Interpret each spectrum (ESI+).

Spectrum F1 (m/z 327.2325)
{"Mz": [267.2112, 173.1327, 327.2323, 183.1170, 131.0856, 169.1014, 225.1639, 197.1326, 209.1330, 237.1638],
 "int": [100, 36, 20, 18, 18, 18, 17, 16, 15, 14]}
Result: Ion formula C22H31O2+; adduct and structure open. Eluted at 242 s.
Fragment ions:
- m/z 131.0856 C10H11+ loss of C12H20O2
- m/z 169.1014 C13H13+ loss of C9H18O2
- m/z 173.1327 C13H17+ loss of C9H14O2
- m/z 183.1170 C14H15+ loss of C8H16O2
- m/z 197.1326 C15H17+ loss of C7H14O2
- m/z 209.1330 C16H17+ loss of C6H14O2
- m/z 225.1639 C17H21+ loss of C5H10O2
- m/z 237.1638 C18H21+ loss of C4H10O2
- m/z 267.2112 C20H27+ loss of C2H4O2
- m/z 327.2323 precursor

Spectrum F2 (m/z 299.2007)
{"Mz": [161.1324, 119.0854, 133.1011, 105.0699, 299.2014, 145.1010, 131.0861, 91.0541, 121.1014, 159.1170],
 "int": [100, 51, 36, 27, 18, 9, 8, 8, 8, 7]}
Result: Ion formula C20H27O2+; adduct and structure open. Eluted at 792 s.
Fragment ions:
- m/z 91.0541 C7H7+
- m/z 105.0699 C8H9+ loss of C12H18O2
- m/z 119.0854 C9H11+ loss of C11H16O2
- m/z 121.1014 C9H13+ loss of C11H14O2
- m/z 131.0861 C10H11+ loss of C10H16O2
- m/z 133.1011 C10H13+ loss of C10H14O2
- m/z 145.1010 C11H13+ loss of C9H14O2
- m/z 159.1170 C12H15+ loss of C8H12O2
- m/z 161.1324 C12H17+ loss of C8H10O2
- m/z 299.2014 precursor

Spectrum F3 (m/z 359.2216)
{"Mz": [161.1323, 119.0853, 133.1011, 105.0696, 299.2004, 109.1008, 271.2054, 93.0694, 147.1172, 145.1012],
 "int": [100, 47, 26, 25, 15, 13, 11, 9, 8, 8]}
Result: Ion formula C22H31O4+; adduct and structure open. Eluted at 794 s.
Fragment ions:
- m/z 93.0694 C7H9+
- m/z 105.0696 C8H9+
- m/z 109.1008 C8H13+
- m/z 119.0853 C9H11+
- m/z 133.1011 C10H13+
- m/z 145.1012 C11H13+
- m/z 147.1172 C11H15+
- m/z 161.1323 C12H17+ loss of C10H14O4
- m/z 271.2054 C19H27O+ loss of C3H4O3
- m/z 299.2004 C20H27O2+ loss of C2H4O2

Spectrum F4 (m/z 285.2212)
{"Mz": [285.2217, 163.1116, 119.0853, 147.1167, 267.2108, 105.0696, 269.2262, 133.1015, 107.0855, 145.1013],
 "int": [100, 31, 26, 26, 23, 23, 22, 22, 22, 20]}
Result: Ion formula C20H29O+; adduct and structure open. Eluted at 882 s.
Fragment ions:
- m/z 105.0696 C8H9+ loss of C12H20O
- m/z 107.0855 C8H11+ loss of C12H18O
- m/z 119.0853 C9H11+ loss of C11H18O
- m/z 133.1015 C10H13+ loss of C10H16O
- m/z 145.1013 C11H13+ loss of C9H16O
- m/z 147.1167 C11H15+ loss of C9H14O
- m/z 163.1116 C11H15O+ loss of C9H14
- m/z 267.2108 C20H27+ loss of H2O
- m/z 285.2217 precursor

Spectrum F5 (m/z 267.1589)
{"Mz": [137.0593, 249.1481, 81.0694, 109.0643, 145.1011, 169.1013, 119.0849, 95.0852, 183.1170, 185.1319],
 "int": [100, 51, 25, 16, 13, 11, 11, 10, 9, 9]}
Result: Ion formula C15H23O4+; adduct and structure open. Eluted at 618 s.
Fragment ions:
- m/z 81.0694 C6H9+ loss of C9H14O4
- m/z 95.0852 C7H11+ loss of C8H12O4
- m/z 109.0643 C7H9O+ loss of C8H14O3
- m/z 119.0849 C9H11+ loss of C6H12O4
- m/z 137.0593 C8H9O2+ loss of C7H14O2
- m/z 145.1011 C11H13+ loss of C4H10O4
- m/z 169.1013 C13H13+ loss of C2H10O4
- m/z 183.1170 C14H15+ loss of CH8O4
- m/z 185.1319 C14H17+ loss of CH6O4
- m/z 249.1481 C15H21O3+ loss of H2O

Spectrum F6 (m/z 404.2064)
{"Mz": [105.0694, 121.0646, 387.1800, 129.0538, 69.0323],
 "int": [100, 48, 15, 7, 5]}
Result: Ion C22H30NO6+, likely [M+NH4]+ of C22H26O6; structure open. Eluted at 599 s.
Structure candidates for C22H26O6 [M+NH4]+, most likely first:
- Cc1ccc(C2OC3COC(c4ccc(C)cc4)OC3C(C(O)CO)O2)cc1: 47%
- Cc1ccc(C2OCC(C(O)C(O)C3COC(c4ccc(C)cc4)O3)O2)cc1: 9%
- Cc1ccccc1C1OC2COC(c3ccccc3C)OC2C(C(O)CO)O1: 4%
- Cc1ccc(C2OCC(C3OC(c4ccc(C)cc4)OC3C(O)CO)O2)cc1: 3%
- none of these: 37%
Fragment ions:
- m/z 105.0694 C8H9+
- m/z 121.0646 C8H9O+
- m/z 129.0538 C6H9O3+
- m/z 387.1800 C22H27O6+ loss of NH3

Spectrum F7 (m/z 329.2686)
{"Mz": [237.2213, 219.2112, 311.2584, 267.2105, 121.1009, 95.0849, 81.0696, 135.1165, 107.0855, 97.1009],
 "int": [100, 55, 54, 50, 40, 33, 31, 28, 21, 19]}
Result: Ion C19H37O4+, likely [M+H]+ of C19H36O4; structure open. Likely class: Glycerolipids. Eluted at 755 s.
Fragment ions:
- m/z 81.0696 C6H9+
- m/z 95.0849 C7H11+
- m/z 97.1009 C7H13+
- m/z 107.0855 C8H11+
- m/z 121.1009 C9H13+
- m/z 135.1165 C10H15+ loss of C9H22O4
- m/z 219.2112 C16H27+ loss of C3H10O4
- m/z 237.2213 C16H29O+ loss of C3H8O3
- m/z 311.2584 C19H35O3+ loss of H2O

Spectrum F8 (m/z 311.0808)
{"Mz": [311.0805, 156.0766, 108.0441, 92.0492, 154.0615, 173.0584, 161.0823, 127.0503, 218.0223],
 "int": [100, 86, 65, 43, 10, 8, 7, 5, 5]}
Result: [M+H]+, C12H14N4O4S, COc1cc(NS(=O)(=O)c2ccc(N)cc2)nc(OC)n1, Sulfadimethoxine [level 2]. Compound class: Benzenoids > Benzene and substituted derivatives. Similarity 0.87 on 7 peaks. Eluted at 421 s.
Fragment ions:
- m/z 92.0492 C6H6N+
- m/z 108.0441 C6H6NO+
- m/z 127.0503 C5H7N2O2+ loss of C7H8N2O2S
- m/z 154.0615 C6H8N3O2+ loss of C6H7NO2S
- m/z 156.0766 C6H10N3O2+ loss of C6H5NO2S
- m/z 218.0223 C6H8N3O4S+ loss of C6H7N
- m/z 311.0805 precursor

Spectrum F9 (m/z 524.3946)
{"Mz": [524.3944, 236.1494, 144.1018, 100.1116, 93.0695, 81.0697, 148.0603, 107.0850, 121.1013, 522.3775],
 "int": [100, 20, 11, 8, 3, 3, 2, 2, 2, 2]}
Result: lyso-DGTS or lyso-DGTA betaine lipid; LDGTS 20:3; C30H53NO6; [M+H]+. Eluted at 938 s.
Fragment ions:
- m/z 81.0697 C6H9+
- m/z 93.0695 C7H9+
- m/z 100.1116 C6H14N+
- m/z 107.0850 C8H11+
- m/z 121.1013 C9H13+
- m/z 144.1018 C7H14NO2+
- m/z 148.0603 C5H10NO4+
- m/z 236.1494 C10H22NO5+
- m/z 524.3944 precursor

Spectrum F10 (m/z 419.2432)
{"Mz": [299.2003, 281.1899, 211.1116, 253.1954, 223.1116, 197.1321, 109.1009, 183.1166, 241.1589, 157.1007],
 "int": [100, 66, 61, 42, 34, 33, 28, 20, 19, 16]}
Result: Best ion formula, uncertain: C24H35O6+. Eluted at 781 s.
Fragment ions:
- m/z 109.1009 C8H13+
- m/z 157.1007 C12H13+
- m/z 183.1166 C14H15+
- m/z 197.1321 C15H17+
- m/z 211.1116 C15H15O+
- m/z 223.1116 C16H15O+ loss of C8H20O5
- m/z 241.1589 C17H21O+ loss of C7H14O5
- m/z 253.1954 C19H25+ loss of C5H10O6
- m/z 281.1899 C20H25O+ loss of C4H10O5
- m/z 299.2003 C20H27O2+ loss of C4H8O4

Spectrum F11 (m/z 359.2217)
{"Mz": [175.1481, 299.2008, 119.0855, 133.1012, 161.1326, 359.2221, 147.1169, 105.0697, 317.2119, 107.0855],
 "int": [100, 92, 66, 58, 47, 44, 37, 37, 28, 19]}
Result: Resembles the [M+H-H2O]+ spectrum of 5-(4-acetyloxy-3-hydroxy-2,5,5,8a-tetramethyl-3,4,4a,6,7,8-hexahydronaphthalen-1-yl)-3-methylpentanoic acid (CC(=O)OC1C(O)C(C)=C(CCC(C)CC(=O)O)C2(C)CCCC(C)(C)C12, m/z 363.2530); the precursor differs by -H4. Ion formula C22H31O4+. The link is tentative. Eluted at 877 s.
Fragment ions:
- m/z 105.0697 C8H9+
- m/z 107.0855 C8H11+
- m/z 119.0855 C9H11+
- m/z 133.1012 C10H13+
- m/z 147.1169 C11H15+
- m/z 161.1326 C12H17+ loss of C10H14O4
- m/z 175.1481 C13H19+ loss of C9H12O4
- m/z 299.2008 C20H27O2+ loss of C2H4O2
- m/z 317.2119 C20H29O3+ loss of C2H2O
- m/z 359.2221 precursor

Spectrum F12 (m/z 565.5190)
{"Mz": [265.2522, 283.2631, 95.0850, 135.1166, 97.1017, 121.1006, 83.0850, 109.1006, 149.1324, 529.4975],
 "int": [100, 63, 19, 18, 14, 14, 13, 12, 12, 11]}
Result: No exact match. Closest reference: DG 36:2 ([M+H]+ 621.5453), shifted by -56.0262 (-C3H4O). That gives C36H68O4 ([M+H]+). The scaffold is a hypothesis. Eluted at 1030 s.
Fragment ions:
- m/z 83.0850 C6H11+
- m/z 95.0850 C7H11+
- m/z 97.1017 C7H13+
- m/z 109.1006 C8H13+
- m/z 121.1006 C9H13+
- m/z 135.1166 C10H15+
- m/z 149.1324 C11H17+
- m/z 265.2522 C18H33O+
- m/z 283.2631 C18H35O2+
- m/z 529.4975 C36H65O2+ loss of 2 H2O

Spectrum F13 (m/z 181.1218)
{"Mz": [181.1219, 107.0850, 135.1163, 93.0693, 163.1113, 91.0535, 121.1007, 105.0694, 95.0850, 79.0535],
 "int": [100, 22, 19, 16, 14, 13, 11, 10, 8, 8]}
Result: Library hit: Dihydroactinidiolide; C11H16O2; [M+H]+; CC1(C)CCCC2(C)OC(=O)C=C12. Class: Organoheterocyclic compounds > Benzofurans. Eluted at 507 s.
Fragment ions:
- m/z 79.0535 C6H7+ loss of C5H10O2
- m/z 91.0535 C7H7+ loss of C4H10O2
- m/z 93.0693 C7H9+ loss of C4H8O2
- m/z 95.0850 C7H11+ loss of C4H6O2
- m/z 105.0694 C8H9+ loss of C3H8O2
- m/z 107.0850 C8H11+ loss of C3H6O2
- m/z 121.1007 C9H13+ loss of C2H4O2
- m/z 135.1163 C10H15+ loss of CH2O2
- m/z 163.1113 C11H15O+ loss of H2O
- m/z 181.1219 precursor

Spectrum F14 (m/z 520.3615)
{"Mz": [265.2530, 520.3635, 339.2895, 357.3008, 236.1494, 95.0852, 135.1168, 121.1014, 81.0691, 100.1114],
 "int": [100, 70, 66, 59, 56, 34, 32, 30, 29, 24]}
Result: Lipid: LDGTS 20:5 (C30H49NO6, [M+H]+). Eluted at 821 s.
Fragment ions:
- m/z 81.0691 C6H9+
- m/z 95.0852 C7H11+
- m/z 100.1114 C6H14N+
- m/z 121.1014 C9H13+
- m/z 135.1168 C10H15+
- m/z 236.1494 C10H22NO5+
- m/z 265.2530 C18H33O+
- m/z 339.2895 C21H39O3+ loss of C9H11NO3
- m/z 357.3008 C21H41O4+ loss of C9H9NO2
- m/z 520.3635 precursor

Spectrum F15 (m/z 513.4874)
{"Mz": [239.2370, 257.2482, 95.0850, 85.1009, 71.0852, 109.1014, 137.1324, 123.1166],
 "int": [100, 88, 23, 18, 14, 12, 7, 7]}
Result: Ion formula C32H65O4+; adduct and structure open. Likely class: Fatty Acyls. Eluted at 1014 s.
Fragment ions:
- m/z 71.0852 C5H11+
- m/z 85.1009 C6H13+
- m/z 95.0850 C7H11+
- m/z 109.1014 C8H13+
- m/z 123.1166 C9H15+
- m/z 137.1324 C10H17+
- m/z 239.2370 C16H31O+
- m/z 257.2482 C16H33O2+

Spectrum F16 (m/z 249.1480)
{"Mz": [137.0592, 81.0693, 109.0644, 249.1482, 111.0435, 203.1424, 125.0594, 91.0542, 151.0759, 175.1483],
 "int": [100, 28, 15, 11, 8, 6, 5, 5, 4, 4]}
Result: Ion formula C15H21O3+; adduct and structure open. Eluted at 519 s.
Fragment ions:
- m/z 81.0693 C6H9+ loss of C9H12O3
- m/z 91.0542 C7H7+ loss of C8H14O3
- m/z 109.0644 C7H9O+ loss of C8H12O2
- m/z 111.0435 C6H7O2+ loss of C9H14O
- m/z 125.0594 C7H9O2+ loss of C8H12O
- m/z 137.0592 C8H9O2+ loss of C7H12O
- m/z 151.0759 C9H11O2+ loss of C6H10O
- m/z 175.1483 C13H19+ loss of C2H2O3
- m/z 203.1424 C14H19O+ loss of CH2O2
- m/z 249.1482 precursor

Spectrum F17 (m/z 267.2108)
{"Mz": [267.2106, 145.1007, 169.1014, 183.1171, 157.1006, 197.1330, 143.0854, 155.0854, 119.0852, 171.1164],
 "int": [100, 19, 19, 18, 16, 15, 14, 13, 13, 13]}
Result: Ion formula C20H27+; adduct and structure open. Eluted at 181 s.
Fragment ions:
- m/z 119.0852 C9H11+ loss of C11H16
- m/z 143.0854 C11H11+ loss of C9H16
- m/z 145.1007 C11H13+ loss of C9H14
- m/z 155.0854 C12H11+ loss of C8H16
- m/z 157.1006 C12H13+ loss of C8H14
- m/z 169.1014 C13H13+ loss of C7H14
- m/z 171.1164 C13H15+ loss of C7H12
- m/z 183.1171 C14H15+ loss of C6H12
- m/z 197.1330 C15H17+ loss of C5H10
- m/z 267.2106 precursor

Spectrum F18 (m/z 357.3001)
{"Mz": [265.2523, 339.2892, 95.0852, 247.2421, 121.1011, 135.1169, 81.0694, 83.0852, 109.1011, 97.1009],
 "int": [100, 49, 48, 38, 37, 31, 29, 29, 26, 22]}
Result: C21H40O4, seen as [M+H]+: MG 18:1. Compound class: monoacylglycerol. Eluted at 834 s.
Fragment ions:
- m/z 81.0694 C6H9+
- m/z 83.0852 C6H11+
- m/z 95.0852 C7H11+
- m/z 97.1009 C7H13+
- m/z 109.1011 C8H13+
- m/z 121.1011 C9H13+
- m/z 135.1169 C10H15+
- m/z 247.2421 C18H31+ loss of C3H10O4
- m/z 265.2523 C18H33O+ loss of C3H8O3
- m/z 339.2892 C21H39O3+ loss of H2O

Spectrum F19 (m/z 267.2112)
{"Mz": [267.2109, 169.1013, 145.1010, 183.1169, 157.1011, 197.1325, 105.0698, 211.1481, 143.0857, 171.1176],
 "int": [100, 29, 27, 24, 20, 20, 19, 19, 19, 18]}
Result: Ion formula C20H27+; adduct and structure open. Eluted at 213 s.
Fragment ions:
- m/z 105.0698 C8H9+ loss of C12H18
- m/z 143.0857 C11H11+ loss of C9H16
- m/z 145.1010 C11H13+ loss of C9H14
- m/z 157.1011 C12H13+ loss of C8H14
- m/z 169.1013 C13H13+ loss of C7H14
- m/z 183.1169 C14H15+ loss of C6H12
- m/z 197.1325 C15H17+ loss of C5H10
- m/z 211.1481 C16H19+ loss of C4H8
- m/z 267.2109 precursor

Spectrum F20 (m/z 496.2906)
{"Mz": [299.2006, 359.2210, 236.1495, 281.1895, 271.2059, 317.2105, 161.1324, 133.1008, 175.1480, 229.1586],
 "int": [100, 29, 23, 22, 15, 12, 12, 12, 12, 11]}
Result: Ion formula C26H42NO8+; adduct and structure open. Eluted at 876 s.
Fragment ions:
- m/z 133.1008 C10H13+
- m/z 161.1324 C12H17+
- m/z 175.1480 C13H19+
- m/z 229.1586 C16H21O+
- m/z 236.1495 C10H22NO5+
- m/z 271.2059 C19H27O+
- m/z 299.2006 C20H27O2+ loss of C6H15NO6
- m/z 317.2105 C20H29O3+ loss of C6H13NO5
- m/z 359.2210 C22H31O4+ loss of C4H11NO4

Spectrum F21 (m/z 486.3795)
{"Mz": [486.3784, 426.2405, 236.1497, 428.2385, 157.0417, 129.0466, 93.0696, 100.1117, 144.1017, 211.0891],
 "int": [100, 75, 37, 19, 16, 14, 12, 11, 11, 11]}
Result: LDGTS 17:1, C27H51NO6, [M+H]+; lyso-DGTS or lyso-DGTA betaine lipid by its class-specific fragments. Eluted at 799 s.
Fragment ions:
- m/z 93.0696 C7H9+
- m/z 100.1117 C6H14N+
- m/z 144.1017 C7H14NO2+
- m/z 236.1497 C10H22NO5+
- m/z 486.3784 precursor

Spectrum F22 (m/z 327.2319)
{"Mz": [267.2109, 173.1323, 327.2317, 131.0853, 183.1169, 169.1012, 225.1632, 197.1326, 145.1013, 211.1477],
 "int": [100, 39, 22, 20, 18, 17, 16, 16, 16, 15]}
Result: Ion formula C22H31O2+; adduct and structure open. Eluted at 184 s.
Fragment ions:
- m/z 131.0853 C10H11+ loss of C12H20O2
- m/z 145.1013 C11H13+ loss of C11H18O2
- m/z 169.1012 C13H13+ loss of C9H18O2
- m/z 173.1323 C13H17+ loss of C9H14O2
- m/z 183.1169 C14H15+ loss of C8H16O2
- m/z 197.1326 C15H17+ loss of C7H14O2
- m/z 211.1477 C16H19+ loss of C6H12O2
- m/z 225.1632 C17H21+ loss of C5H10O2
- m/z 267.2109 C20H27+ loss of C2H4O2
- m/z 327.2317 precursor

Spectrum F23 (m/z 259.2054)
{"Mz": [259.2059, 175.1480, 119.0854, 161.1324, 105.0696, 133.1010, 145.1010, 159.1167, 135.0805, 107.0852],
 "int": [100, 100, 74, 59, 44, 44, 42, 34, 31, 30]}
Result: Ion formula C18H27O+; adduct and structure open. Likely class: Prenol lipids. Eluted at 916 s.
Fragment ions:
- m/z 105.0696 C8H9+ loss of C10H18O
- m/z 107.0852 C8H11+ loss of C10H16O
- m/z 119.0854 C9H11+ loss of C9H16O
- m/z 133.1010 C10H13+ loss of C8H14O
- m/z 135.0805 C9H11O+ loss of C9H16
- m/z 145.1010 C11H13+ loss of C7H14O
- m/z 159.1167 C12H15+ loss of C6H12O
- m/z 161.1324 C12H17+ loss of C6H10O
- m/z 175.1480 C13H19+ loss of C5H8O
- m/z 259.2059 precursor

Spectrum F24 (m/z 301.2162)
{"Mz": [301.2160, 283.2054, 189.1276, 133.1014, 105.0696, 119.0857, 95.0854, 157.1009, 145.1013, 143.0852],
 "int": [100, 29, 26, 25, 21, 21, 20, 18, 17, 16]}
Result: Ion formula C20H29O2+; adduct and structure open. Eluted at 902 s.
Fragment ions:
- m/z 95.0854 C7H11+
- m/z 105.0696 C8H9+ loss of C12H20O2
- m/z 119.0857 C9H11+ loss of C11H18O2
- m/z 133.1014 C10H13+ loss of C10H16O2
- m/z 143.0852 C11H11+ loss of C9H18O2
- m/z 145.1013 C11H13+ loss of C9H16O2
- m/z 157.1009 C12H13+ loss of C8H16O2
- m/z 189.1276 C13H17O+ loss of C7H12O
- m/z 283.2054 C20H27O+ loss of H2O
- m/z 301.2160 precursor

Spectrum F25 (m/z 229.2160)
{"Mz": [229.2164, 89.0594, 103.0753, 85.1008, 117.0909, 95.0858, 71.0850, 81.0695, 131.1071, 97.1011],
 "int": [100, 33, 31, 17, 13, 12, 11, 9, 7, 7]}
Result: Ion C14H29O2+, likely [M+H]+ of C14H28O2; structure open. Likely class: Fatty Acyls. Eluted at 915 s.
Structure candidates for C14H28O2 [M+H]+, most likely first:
- Ethyl dodecanoate, CCCCCCCCCCCC(=O)OCC: 8%
- Myristic acid, CCCCCCCCCCCCCC(=O)O: 7%
- none of these: 85%
Fragment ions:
- m/z 71.0850 C5H11+ loss of C9H18O2
- m/z 81.0695 C6H9+ loss of C8H20O2
- m/z 85.1008 C6H13+ loss of C8H16O2
- m/z 95.0858 C7H11+ loss of C7H18O2
- m/z 97.1011 C7H13+ loss of C7H16O2
- m/z 103.0753 C5H11O2+ loss of C9H18
- m/z 117.0909 C6H13O2+ loss of C8H16
- m/z 131.1071 C7H15O2+ loss of C7H14
- m/z 229.2164 precursor

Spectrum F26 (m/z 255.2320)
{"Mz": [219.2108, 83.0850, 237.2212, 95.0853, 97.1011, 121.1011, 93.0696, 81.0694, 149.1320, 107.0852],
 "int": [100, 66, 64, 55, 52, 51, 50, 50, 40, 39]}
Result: Ion formula C16H31O2+; adduct and structure open. Eluted at 939 s.
Fragment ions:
- m/z 81.0694 C6H9+ loss of C10H22O2
- m/z 83.0850 C6H11+ loss of C10H20O2
- m/z 93.0696 C7H9+ loss of C9H22O2
- m/z 95.0853 C7H11+ loss of C9H20O2
- m/z 97.1011 C7H13+ loss of C9H18O2
- m/z 107.0852 C8H11+ loss of C8H20O2
- m/z 121.1011 C9H13+ loss of C7H18O2
- m/z 219.2108 C16H27+ loss of 2 H2O
- m/z 237.2212 C16H29O+ loss of H2O

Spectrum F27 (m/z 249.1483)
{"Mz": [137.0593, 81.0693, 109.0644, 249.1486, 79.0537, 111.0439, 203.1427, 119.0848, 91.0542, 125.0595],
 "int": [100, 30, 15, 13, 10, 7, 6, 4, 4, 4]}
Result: Ion formula C15H21O3+; adduct and structure open. Eluted at 615 s.
Fragment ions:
- m/z 79.0537 C6H7+ loss of C9H14O3
- m/z 81.0693 C6H9+ loss of C9H12O3
- m/z 91.0542 C7H7+ loss of C8H14O3
- m/z 109.0644 C7H9O+ loss of C8H12O2
- m/z 111.0439 C6H7O2+ loss of C9H14O
- m/z 119.0848 C9H11+ loss of C6H10O3
- m/z 125.0595 C7H9O2+ loss of C8H12O
- m/z 137.0593 C8H9O2+ loss of C7H12O
- m/z 203.1427 C14H19O+ loss of CH2O2
- m/z 249.1486 precursor

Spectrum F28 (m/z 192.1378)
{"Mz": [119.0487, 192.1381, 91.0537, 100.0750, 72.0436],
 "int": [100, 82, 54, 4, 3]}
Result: Ion formula C12H18NO+; adduct and structure open. Likely class: Benzene and substituted derivatives. Eluted at 515 s.
Fragment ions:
- m/z 91.0537 C7H7+ loss of C5H11NO
- m/z 119.0487 C8H7O+ loss of C4H11N
- m/z 192.1381 precursor

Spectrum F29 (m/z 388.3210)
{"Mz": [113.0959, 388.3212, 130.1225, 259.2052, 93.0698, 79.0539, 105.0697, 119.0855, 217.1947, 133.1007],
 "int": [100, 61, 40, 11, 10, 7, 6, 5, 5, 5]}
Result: Ion formula C25H42NO2+; adduct and structure open. Eluted at 911 s.
Fragment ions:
- m/z 79.0539 C6H7+
- m/z 93.0698 C7H9+
- m/z 105.0697 C8H9+
- m/z 113.0959 C7H13O+
- m/z 119.0855 C9H11+
- m/z 130.1225 C7H16NO+
- m/z 133.1007 C10H13+
- m/z 217.1947 C16H25+ loss of C9H17NO2
- m/z 259.2052 C18H27O+ loss of C7H15NO
- m/z 388.3212 precursor

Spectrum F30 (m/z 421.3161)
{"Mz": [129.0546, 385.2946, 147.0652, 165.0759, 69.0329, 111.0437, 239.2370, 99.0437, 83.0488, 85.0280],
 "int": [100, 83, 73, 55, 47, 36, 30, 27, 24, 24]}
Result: Ion C22H45O7+, likely [M+H]+ of C22H44O7; structure open. Likely class: Fatty Acyls. Eluted at 825 s.
Structure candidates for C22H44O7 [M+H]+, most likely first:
- 2,3,4,5,6-pentahydroxyhexyl hexadecanoate, CCCCCCCCCCCCCCCC(=O)OCC(O)C(O)C(O)C(O)CO: 29%
- CCCCCCCCCCCCCCCC(=O)OC(C(O)CO)C(O)C(O)CO: 18%
- CCCCCCCCCCCCCCCC(=O)OC(CO)C(O)C(O)C(O)CO: 5%
- none of these: 48%
Fragment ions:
- m/z 69.0329 C4H5O+
- m/z 83.0488 C5H7O+
- m/z 85.0280 C4H5O2+
- m/z 99.0437 C5H7O2+
- m/z 111.0437 C6H7O2+
- m/z 129.0546 C6H9O3+
- m/z 147.0652 C6H11O4+
- m/z 165.0759 C6H13O5+
- m/z 239.2370 C16H31O+ loss of C6H14O6
- m/z 385.2946 C22H41O5+ loss of 2 H2O

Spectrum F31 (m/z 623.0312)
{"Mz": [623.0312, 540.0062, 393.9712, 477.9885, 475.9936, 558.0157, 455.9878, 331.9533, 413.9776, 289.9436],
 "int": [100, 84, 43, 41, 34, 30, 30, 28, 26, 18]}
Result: Unassigned. Eluted at 1031 s.

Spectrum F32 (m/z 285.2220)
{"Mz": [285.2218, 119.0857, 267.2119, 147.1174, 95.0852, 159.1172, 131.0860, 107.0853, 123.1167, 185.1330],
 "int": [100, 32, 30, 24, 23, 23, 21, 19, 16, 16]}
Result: Ion formula C20H29O+; adduct and structure open. Eluted at 301 s.
Fragment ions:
- m/z 95.0852 C7H11+ loss of C13H18O
- m/z 107.0853 C8H11+ loss of C12H18O
- m/z 119.0857 C9H11+ loss of C11H18O
- m/z 123.1167 C9H15+ loss of C11H14O
- m/z 131.0860 C10H11+ loss of C10H18O
- m/z 147.1174 C11H15+ loss of C9H14O
- m/z 159.1172 C12H15+ loss of C8H14O
- m/z 185.1330 C14H17+ loss of C6H12O
- m/z 285.2218 precursor

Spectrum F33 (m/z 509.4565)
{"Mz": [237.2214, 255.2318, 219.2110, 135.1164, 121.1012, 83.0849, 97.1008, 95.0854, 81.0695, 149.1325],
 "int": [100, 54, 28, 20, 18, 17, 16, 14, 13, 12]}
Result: Ion formula C32H61O4+; adduct and structure open. Eluted at 938 s.
Fragment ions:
- m/z 81.0695 C6H9+
- m/z 83.0849 C6H11+
- m/z 95.0854 C7H11+
- m/z 97.1008 C7H13+
- m/z 121.1012 C9H13+
- m/z 135.1164 C10H15+
- m/z 149.1325 C11H17+
- m/z 219.2110 C16H27+
- m/z 237.2214 C16H29O+
- m/z 255.2318 C16H31O2+

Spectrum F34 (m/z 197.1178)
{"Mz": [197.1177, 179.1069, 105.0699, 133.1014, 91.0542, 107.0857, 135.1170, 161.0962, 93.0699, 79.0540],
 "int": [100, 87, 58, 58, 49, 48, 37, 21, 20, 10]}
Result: [M+H]+ of Loliolide (C11H16O3); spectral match. CC1(C)CC(O)CC2(C)OC(=O)C=C12. Class: Organoheterocyclic compounds / Benzofurans. Eluted at 307 s.
Fragment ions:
- m/z 79.0540 C6H7+ loss of C5H10O3
- m/z 91.0542 C7H7+ loss of C4H10O3
- m/z 93.0699 C7H9+ loss of C4H8O3
- m/z 105.0699 C8H9+ loss of C3H8O3
- m/z 107.0857 C8H11+ loss of C3H6O3
- m/z 133.1014 C10H13+ loss of CH2O2 + H2O
- m/z 135.1170 C10H15+ loss of CH2O3
- m/z 161.0962 C11H13O+ loss of 2 H2O
- m/z 179.1069 C11H15O2+ loss of H2O
- m/z 197.1177 precursor

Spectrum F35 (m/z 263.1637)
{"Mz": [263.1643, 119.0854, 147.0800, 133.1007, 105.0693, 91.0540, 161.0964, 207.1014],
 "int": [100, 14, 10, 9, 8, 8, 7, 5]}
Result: Ion formula C16H23O3+; adduct and structure open. Eluted at 523 s.
Fragment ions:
- m/z 91.0540 C7H7+ loss of C9H16O3
- m/z 105.0693 C8H9+ loss of C8H14O3
- m/z 119.0854 C9H11+ loss of C7H12O3
- m/z 133.1007 C10H13+ loss of C6H10O3
- m/z 147.0800 C10H11O+ loss of C6H12O2
- m/z 161.0964 C11H13O+ loss of C5H10O2
- m/z 207.1014 C12H15O3+ loss of C4H8
- m/z 263.1643 precursor

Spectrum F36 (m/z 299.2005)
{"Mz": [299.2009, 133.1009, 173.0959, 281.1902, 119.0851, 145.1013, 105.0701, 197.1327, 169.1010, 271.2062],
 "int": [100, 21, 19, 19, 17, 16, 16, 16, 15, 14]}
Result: Ion formula C20H27O2+; adduct and structure open. Eluted at 879 s.
Fragment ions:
- m/z 105.0701 C8H9+ loss of C12H18O2
- m/z 119.0851 C9H11+ loss of C11H16O2
- m/z 133.1009 C10H13+ loss of C10H14O2
- m/z 145.1013 C11H13+ loss of C9H14O2
- m/z 169.1010 C13H13+ loss of C7H14O2
- m/z 173.0959 C12H13O+ loss of C8H14O
- m/z 197.1327 C15H17+ loss of C5H10O2
- m/z 271.2062 C19H27O+ loss of CO
- m/z 281.1902 C20H25O+ loss of H2O
- m/z 299.2009 precursor

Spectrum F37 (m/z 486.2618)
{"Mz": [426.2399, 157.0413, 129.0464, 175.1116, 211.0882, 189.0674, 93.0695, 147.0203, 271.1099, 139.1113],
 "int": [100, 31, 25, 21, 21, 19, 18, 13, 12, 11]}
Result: Ion formula C25H41ClNO6+; adduct and structure open. Eluted at 805 s.
Structure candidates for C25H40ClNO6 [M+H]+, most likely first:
- COC(=O)C(Cl)=CC(C)CC(C)C(=O)CC(CCNC(=O)CCC=CC(C)(C)C)OC(C)=O (in silico): 14%
- none of these: 86%
Fragment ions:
- m/z 93.0695 C7H9+
- m/z 129.0464 C7H10Cl+
- m/z 139.1113 C9H15O+
- m/z 147.0203 C6H8ClO2+
- m/z 157.0413 C8H10ClO+
- m/z 175.1116 C12H15O+
- m/z 189.0674 C9H14ClO2+
- m/z 211.0882 C12H16ClO+
- m/z 271.1099 C14H20ClO3+
- m/z 426.2399 C23H37ClNO4+ loss of C2H4O2

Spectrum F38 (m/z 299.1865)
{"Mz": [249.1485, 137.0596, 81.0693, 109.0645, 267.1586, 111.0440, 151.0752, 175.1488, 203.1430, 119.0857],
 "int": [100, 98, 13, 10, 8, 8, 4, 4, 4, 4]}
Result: Ion C16H27O5+, likely [M+H]+ of C16H26O5; structure open. Eluted at 616 s.
Structure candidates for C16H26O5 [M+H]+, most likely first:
- 9-(2-methoxy-3,4-dimethyl-5-oxofuran-2-yl)nonanoic acid, COC1(CCCCCCCCC(=O)O)OC(=O)C(C)=C1C (in silico): 13%
- none of these: 87%
Fragment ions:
- m/z 81.0693 C6H9+
- m/z 109.0645 C7H9O+ loss of C9H18O4
- m/z 111.0440 C6H7O2+ loss of C10H20O3
- m/z 137.0596 C8H9O2+ loss of C8H18O3
- m/z 151.0752 C9H11O2+ loss of C7H16O3
- m/z 249.1485 C15H21O3+ loss of CH6O2
- m/z 267.1586 C15H23O4+ loss of CH4O

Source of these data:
Organism or sample type: Lobophora
Acquired on: impact II
Preparation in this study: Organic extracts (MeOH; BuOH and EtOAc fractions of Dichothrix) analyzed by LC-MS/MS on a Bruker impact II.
Title: Sea Urchin Feeding studies
Accession: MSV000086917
